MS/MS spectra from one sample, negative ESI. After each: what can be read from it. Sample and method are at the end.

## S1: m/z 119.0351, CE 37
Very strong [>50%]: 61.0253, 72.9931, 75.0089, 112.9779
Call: Composition C4H7O4-; not identified further. Estimated probability 1.00. Retention 2615 s.
Peak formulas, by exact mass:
  75.0089: C2H3O3- loss of C2H4O
  72.9931: C2HO3- loss of C2H6O

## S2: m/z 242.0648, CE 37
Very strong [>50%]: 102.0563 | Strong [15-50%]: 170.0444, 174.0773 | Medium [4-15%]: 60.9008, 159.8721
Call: C8H13NNaO6-; most likely C7H13NO4 as [M-H+HCOONa]-. No structure assigned. Class: Carboxylic acids and derivatives. This ion alone may not settle the call. Estimated probability 0.92. Retention 2515 s.
Peak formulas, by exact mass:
  174.0773: C7H12NO4- loss of CHNaO2
  170.0444: C5H9NNaO4- loss of C3H4O2
  102.0563: C4H8NO2- loss of C4H5NaO4

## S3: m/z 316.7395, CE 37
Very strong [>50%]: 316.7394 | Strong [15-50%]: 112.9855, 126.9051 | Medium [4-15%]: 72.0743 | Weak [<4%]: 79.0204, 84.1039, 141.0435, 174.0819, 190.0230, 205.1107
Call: Unassigned. Retention 2632 s.

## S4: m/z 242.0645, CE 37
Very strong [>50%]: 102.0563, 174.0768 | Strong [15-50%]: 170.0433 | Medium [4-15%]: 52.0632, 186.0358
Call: C8H13NNaO6-; most likely C7H13NO4 as [M-H+HCOONa]-. No structure assigned. Class: Carboxylic acids and derivatives. This ion alone may not settle the call. Estimated probability 0.91. Retention 2540 s.
Peak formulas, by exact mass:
  174.0768: C7H12NO4- loss of CHNaO2
  170.0433: C5H9NNaO4- loss of C3H4O2
  102.0563: C4H8NO2- loss of C4H5NaO4

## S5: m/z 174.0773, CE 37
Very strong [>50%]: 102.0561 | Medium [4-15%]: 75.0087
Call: C7H12NO4-; most likely C7H13NO4 as [M-H]-. No structure assigned. Class: Carboxylic acids and derivatives. Estimated probability 0.98. Retention 2486 s.
Peak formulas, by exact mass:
  102.0561: C4H8NO2- loss of C3H4O2
  75.0087: C2H3O3- loss of C5H9NO

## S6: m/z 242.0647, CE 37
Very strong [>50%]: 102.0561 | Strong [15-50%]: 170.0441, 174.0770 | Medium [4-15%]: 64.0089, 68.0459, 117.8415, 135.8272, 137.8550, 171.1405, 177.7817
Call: C8H13NNaO6-; most likely C7H13NO4 as [M-H+HCOONa]-. No structure assigned. Class: Carboxylic acids and derivatives. This ion alone may not settle the call. Estimated probability 0.92. Retention 2490 s.
Peak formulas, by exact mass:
  174.0770: C7H12NO4- loss of CHNaO2
  170.0441: C5H9NNaO4- loss of C3H4O2
  102.0561: C4H8NO2- loss of C4H5NaO4

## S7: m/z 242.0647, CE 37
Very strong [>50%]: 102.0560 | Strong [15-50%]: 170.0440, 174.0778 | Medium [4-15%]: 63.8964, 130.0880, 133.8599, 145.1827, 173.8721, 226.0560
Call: C8H13NNaO6-; most likely C7H13NO4 as [M-H+HCOONa]-. No structure assigned. Class: Carboxylic acids and derivatives. This ion alone may not settle the call. Estimated probability 0.92. Retention 2590 s.
Peak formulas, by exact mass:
  174.0778: C7H12NO4- loss of CHNaO2
  170.0440: C5H9NNaO4- loss of C3H4O2
  130.0880: C6H12NO2- loss of C2HNaO4
  102.0560: C4H8NO2- loss of C4H5NaO4

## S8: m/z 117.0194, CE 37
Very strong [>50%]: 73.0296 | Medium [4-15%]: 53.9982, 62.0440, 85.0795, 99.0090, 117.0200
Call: C4H5O4-; most likely C4H6O4 as [M-H]-. No structure assigned. Estimated probability 0.99. Retention 2517 s.
Candidates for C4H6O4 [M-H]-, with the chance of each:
  Succinic acid, O=C(O)CCC(=O)O (0.48)
  3-Methoxy-3-oxopropanoic acid, COC(=O)CC(=O)O (0.03)
  other (0.49)
Peak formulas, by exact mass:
  117.0200: precursor
  99.0090: C4H3O3- loss of H2O
  73.0296: C3H5O2- loss of CO2

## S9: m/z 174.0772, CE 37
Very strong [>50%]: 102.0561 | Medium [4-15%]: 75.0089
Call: Composition C7H12NO4-; not identified further. Class: Carboxylic acids and derivatives. Estimated probability 1.00. Retention 2586 s.
Peak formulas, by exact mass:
  102.0561: C4H8NO2- loss of C3H4O2
  75.0089: C2H3O3- loss of C5H9NO

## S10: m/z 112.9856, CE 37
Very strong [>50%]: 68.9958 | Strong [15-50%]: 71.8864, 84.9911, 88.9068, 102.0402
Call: C2F3O2-; most likely C2HF3O2 as [M-H]-. No structure assigned. Class: Carboxylic acids and derivatives. Estimated probability 0.98. Retention 2554 s.
Candidates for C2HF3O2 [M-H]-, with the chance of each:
  Trifluoroacetic acid, O=C(O)C(F)(F)F (0.41)
  2,2-difluoro-2-hydroxyacetyl fluoride, O=C(F)C(O)(F)F (0.18)
  other (0.41)
Peak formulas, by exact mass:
  84.9911: CF3O- loss of CO
  68.9958: CF3- loss of CO2

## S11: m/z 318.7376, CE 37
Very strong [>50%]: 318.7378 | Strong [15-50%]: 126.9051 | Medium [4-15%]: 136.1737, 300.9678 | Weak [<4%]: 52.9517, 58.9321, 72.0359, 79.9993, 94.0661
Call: Not annotated. Retention 2489 s.

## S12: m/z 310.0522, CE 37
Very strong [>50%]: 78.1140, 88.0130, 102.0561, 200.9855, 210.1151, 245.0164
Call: No annotation. Retention 2574 s.

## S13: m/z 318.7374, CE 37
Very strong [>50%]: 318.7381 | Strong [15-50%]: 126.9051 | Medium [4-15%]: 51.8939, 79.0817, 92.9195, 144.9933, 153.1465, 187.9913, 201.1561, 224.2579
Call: No confident match or formula. Retention 2589 s.

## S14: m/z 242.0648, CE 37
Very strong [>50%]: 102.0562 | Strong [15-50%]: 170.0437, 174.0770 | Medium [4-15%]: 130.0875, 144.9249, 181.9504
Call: C8H13NNaO6-; most likely C7H13NO4 as [M-H+HCOONa]-. No structure assigned. Class: Carboxylic acids and derivatives. This ion alone may not settle the call. Estimated probability 0.92. Retention 2615 s.
Peak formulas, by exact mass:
  174.0770: C7H12NO4- loss of CHNaO2
  170.0437: C5H9NNaO4- loss of C3H4O2
  130.0875: C6H12NO2- loss of C2HNaO4
  102.0562: C4H8NO2- loss of C4H5NaO4

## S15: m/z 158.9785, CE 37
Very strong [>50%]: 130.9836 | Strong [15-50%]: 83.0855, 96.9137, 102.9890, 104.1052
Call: Unknown. Retention 2509 s.

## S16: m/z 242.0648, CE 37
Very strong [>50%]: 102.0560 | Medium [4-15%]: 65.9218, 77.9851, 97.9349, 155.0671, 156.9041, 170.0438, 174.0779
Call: C8H13NNaO6-; most likely C7H13NO4 as [M-H+HCOONa]-. No structure assigned. Class: Carboxylic acids and derivatives. This ion alone may not settle the call. Estimated probability 0.92. Retention 2565 s.
Peak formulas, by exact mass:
  174.0779: C7H12NO4- loss of CHNaO2
  170.0438: C5H9NNaO4- loss of C3H4O2
  102.0560: C4H8NO2- loss of C4H5NaO4

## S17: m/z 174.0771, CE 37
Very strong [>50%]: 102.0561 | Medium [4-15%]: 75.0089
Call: C7H12NO4-; most likely C7H13NO4 as [M-H]-. No structure assigned. Class: Carboxylic acids and derivatives. Estimated probability 0.98. Retention 2611 s.
Peak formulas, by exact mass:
  102.0561: C4H8NO2- loss of C3H4O2
  75.0089: C2H3O3- loss of C5H9NO

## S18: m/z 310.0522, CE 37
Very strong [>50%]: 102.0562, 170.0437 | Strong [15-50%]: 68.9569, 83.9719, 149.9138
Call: Unknown. Retention 2625 s.

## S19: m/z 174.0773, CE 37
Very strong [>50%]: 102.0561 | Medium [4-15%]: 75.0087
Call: C7H12NO4-; most likely C7H13NO4 as [M-H]-. No structure assigned. Class: Carboxylic acids and derivatives. Estimated probability 0.98. Retention 2561 s.
Peak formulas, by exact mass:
  102.0561: C4H8NO2- loss of C3H4O2
  75.0087: C2H3O3- loss of C5H9NO

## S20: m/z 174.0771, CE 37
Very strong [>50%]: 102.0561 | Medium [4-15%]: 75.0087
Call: Composition C7H12NO4-; not identified further. Class: Carboxylic acids and derivatives. Estimated probability 1.00. Retention 2511 s.
Peak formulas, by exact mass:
  102.0561: C4H8NO2- loss of C3H4O2
  75.0087: C2H3O3- loss of C5H9NO

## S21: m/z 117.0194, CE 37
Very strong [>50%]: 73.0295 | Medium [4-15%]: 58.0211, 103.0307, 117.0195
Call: C4H5O4-; most likely C4H6O4 as [M-H]-. No structure assigned. Estimated probability 0.95. Retention 2542 s.
Candidates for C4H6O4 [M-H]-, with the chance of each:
  Succinic acid, O=C(O)CCC(=O)O (0.41)
  Methylmalonic acid, CC(C(=O)O)C(=O)O (0.05)
  CC(O)C(=O)C(=O)O (0.05)
  other (0.49)
Peak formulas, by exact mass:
  117.0195: precursor
  73.0295: C3H5O2- loss of CO2

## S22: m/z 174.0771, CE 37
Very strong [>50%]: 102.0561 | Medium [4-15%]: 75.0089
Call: C7H12NO4-; most likely C7H13NO4 as [M-H]-. No structure assigned. Class: Carboxylic acids and derivatives. Estimated probability 0.98. Retention 2536 s.
Peak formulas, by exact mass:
  102.0561: C4H8NO2- loss of C3H4O2
  75.0089: C2H3O3- loss of C5H9NO

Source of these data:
Organism: Mus musculus
Mass spectrometer: Thermo Q Exactive Plus Orbitrap
This injection: treatment: 5 mM glutamine resupply after glutamine-free medium; material: primary hepatocytes; genotype: wild type; time: 60 min after glutamine; chromatography: Other; HILICpak VT50 2D column (150 mm x 2.0 mm, 5 µm particle size, Shodex, Japan)
Dataset: GLS2KO vs WT mouse hepatocytes
Repository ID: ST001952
